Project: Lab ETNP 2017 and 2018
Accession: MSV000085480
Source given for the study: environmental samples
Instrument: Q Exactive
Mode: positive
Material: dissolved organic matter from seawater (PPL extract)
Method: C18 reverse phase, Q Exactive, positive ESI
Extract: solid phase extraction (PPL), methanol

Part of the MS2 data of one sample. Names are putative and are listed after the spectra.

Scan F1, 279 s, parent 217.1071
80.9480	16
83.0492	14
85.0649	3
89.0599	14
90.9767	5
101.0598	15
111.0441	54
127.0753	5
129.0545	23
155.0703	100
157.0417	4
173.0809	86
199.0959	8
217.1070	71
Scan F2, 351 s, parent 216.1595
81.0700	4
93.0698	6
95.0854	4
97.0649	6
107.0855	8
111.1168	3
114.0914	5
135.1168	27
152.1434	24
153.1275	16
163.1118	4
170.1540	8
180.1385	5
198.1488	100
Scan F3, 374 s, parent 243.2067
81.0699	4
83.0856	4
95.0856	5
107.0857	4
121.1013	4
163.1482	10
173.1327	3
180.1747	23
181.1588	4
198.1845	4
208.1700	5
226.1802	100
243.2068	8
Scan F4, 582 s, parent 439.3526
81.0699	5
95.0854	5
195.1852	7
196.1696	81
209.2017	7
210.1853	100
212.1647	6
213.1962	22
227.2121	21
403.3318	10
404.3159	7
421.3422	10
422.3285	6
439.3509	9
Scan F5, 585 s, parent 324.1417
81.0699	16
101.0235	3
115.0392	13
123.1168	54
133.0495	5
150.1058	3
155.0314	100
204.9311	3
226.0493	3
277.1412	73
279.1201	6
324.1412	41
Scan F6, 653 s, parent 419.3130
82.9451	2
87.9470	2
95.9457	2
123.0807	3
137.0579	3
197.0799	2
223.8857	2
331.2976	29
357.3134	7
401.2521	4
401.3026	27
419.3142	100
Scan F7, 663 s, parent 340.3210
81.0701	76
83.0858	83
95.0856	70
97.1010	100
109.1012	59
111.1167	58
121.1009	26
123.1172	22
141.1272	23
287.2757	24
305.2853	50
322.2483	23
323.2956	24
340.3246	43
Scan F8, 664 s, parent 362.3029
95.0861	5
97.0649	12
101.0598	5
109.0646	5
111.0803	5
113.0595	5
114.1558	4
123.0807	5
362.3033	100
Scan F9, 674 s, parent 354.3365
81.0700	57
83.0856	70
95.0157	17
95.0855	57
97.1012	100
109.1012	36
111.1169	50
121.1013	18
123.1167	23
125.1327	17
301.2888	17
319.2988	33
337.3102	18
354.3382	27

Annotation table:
F1 (217.1071): Ion formula C10H17O5+; adduct and structure open.
Annotated peaks: 83.0492: C5H7O+; 89.0599: C4H9O2+; 101.0598: C5H9O2+; 111.0441: C6H7O2+; 127.0753: C7H11O2+ (loss of C3H6O3); 129.0545: C6H9O3+ (loss of C4H8O2); 155.0703: C8H11O3+ (loss of C2H6O2); 173.0809: C8H13O4+ (loss of C2H4O); 199.0959: C10H15O4+ (loss of H2O); 217.1070: C10H17O5+ precursor
F2 (216.1595): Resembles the [M+H]+ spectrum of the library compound (CCCC(C)CC(CN)CC(=O)O, m/z 188.1645); the precursor differs by +CO. Likely C11H21NO3, observed as [M+H]+. Treat the relationship as a lead only.
Annotated peaks: 81.0700: C6H9+; 93.0698: C7H9+; 95.0854: C7H11+; 97.0649: C6H9O+; 107.0855: C8H11+; 111.1168: C8H15+; 135.1168: C10H15+ (loss of CH7NO3); 152.1434: C10H18N+ (loss of CH2O2 + H2O); 153.1275: C10H17O+ (loss of CH5NO2); 163.1118: C11H15O+ (loss of 2 H2O + NH3); 170.1540: C10H20NO+ (loss of CH2O2); 180.1385: C11H18NO+ (loss of 2 H2O); 198.1488: C11H20NO2+ (loss of H2O)
F3 (243.2067): Likely formula C13H26N2O2 ([M+H]+, ion C13H27N2O2+). Likely class: Fatty Acyls.
Annotated peaks: 83.0856: C6H11+; 95.0856: C7H11+; 121.1013: C9H13+; 163.1482: C12H19+ (loss of CH8N2O2); 180.1747: C12H22N+ (loss of CH5NO2); 181.1588: C12H21O+ (loss of CH6N2O); 198.1845: C12H24NO+ (loss of CH3NO); 208.1700: C13H22NO+ (loss of H2O + NH3); 226.1802: C13H24NO2+ (loss of NH3); 243.2068: C13H27N2O2+ precursor
Candidates for C13H26N2O2 [M+H]+, with the chance of each: tridecanediamide, NC(=O)CCCCCCCCCCCC(N)=O 0.39; none of these 0.61
F4 (439.3526): Ion formula C25H47N2O4+; adduct and structure open. (p = 0.94).
Annotated peaks: 81.0699: C6H9+; 95.0854: C7H11+; 195.1852: C12H23N2+; 196.1696: C12H22NO+; 209.2017: C13H25N2+; 210.1853: C13H24NO+; 212.1647: C12H22NO2+; 213.1962: C12H25N2O+; 227.2121: C13H27N2O+; 403.3318: C25H43N2O2+ (loss of 2 H2O); 404.3159: C25H42NO3+ (loss of H2O + NH3); 421.3422: C25H45N2O3+ (loss of H2O); 439.3509: C25H47N2O4+ precursor
F5 (324.1417): Likely formula C14H23NO6 ([M+Na]+, ion C14H23NNaO6+). Likely class: Fatty Acyls. (p = 0.96).
Annotated peaks: 81.0699: C6H9+; 115.0392: C5H7O3+; 123.1168: C9H15+; 133.0495: C5H9O4+; 155.0314: C5H8NaO4+; 279.1201: C13H20NaO5+ (loss of CH3NO); 324.1412: C14H23NNaO6+ precursor
F6 (419.3130): Likely formula C24H44O4 ([M+Na]+, ion C24H44NaO4+).
Annotated peaks: 123.0807: C8H11O+; 137.0579: C6H10NaO2+; 331.2976: C21H40NaO+ (loss of C3H4O3); 357.3134: C23H42NaO+ (loss of CH2O3); 401.3026: C24H42NaO3+ (loss of H2O); 419.3142: C24H44NaO4+ precursor
F7 (340.3210): Ion formula C21H42NO2+; adduct and structure open. (p = 0.99).
Annotated peaks: 81.0701: C6H9+; 83.0858: C6H11+; 95.0856: C7H11+; 97.1010: C7H13+; 109.1012: C8H13+; 111.1167: C8H15+; 121.1009: C9H13+; 123.1172: C9H15+; 141.1272: C9H17O+; 323.2956: C21H39O2+ (loss of NH3); 340.3246: C21H42NO2+ precursor
F8 (362.3029): Ion formula C21H41NNaO2+; adduct and structure open. This ion alone may not settle the call. (p = 0.97).
Annotated peaks: 95.0861: C7H11+; 97.0649: C6H9O+; 101.0598: C5H9O2+; 109.0646: C7H9O+; 111.0803: C7H11O+; 113.0595: C6H9O2+; 123.0807: C8H11O+; 362.3033: C21H41NNaO2+ precursor
F9 (354.3365): Ion formula C22H44NO2+; adduct and structure open. (p = 0.96).
Annotated peaks: 81.0700: C6H9+; 83.0856: C6H11+; 95.0855: C7H11+; 97.1012: C7H13+; 109.1012: C8H13+; 111.1169: C8H15+; 121.1013: C9H13+; 123.1167: C9H15+; 125.1327: C9H17+; 301.2888: C22H37+ (loss of 2 H2O + NH3); 319.2988: C22H39O+ (loss of H2O + NH3); 337.3102: C22H41O2+ (loss of NH3); 354.3382: C22H44NO2+ precursor
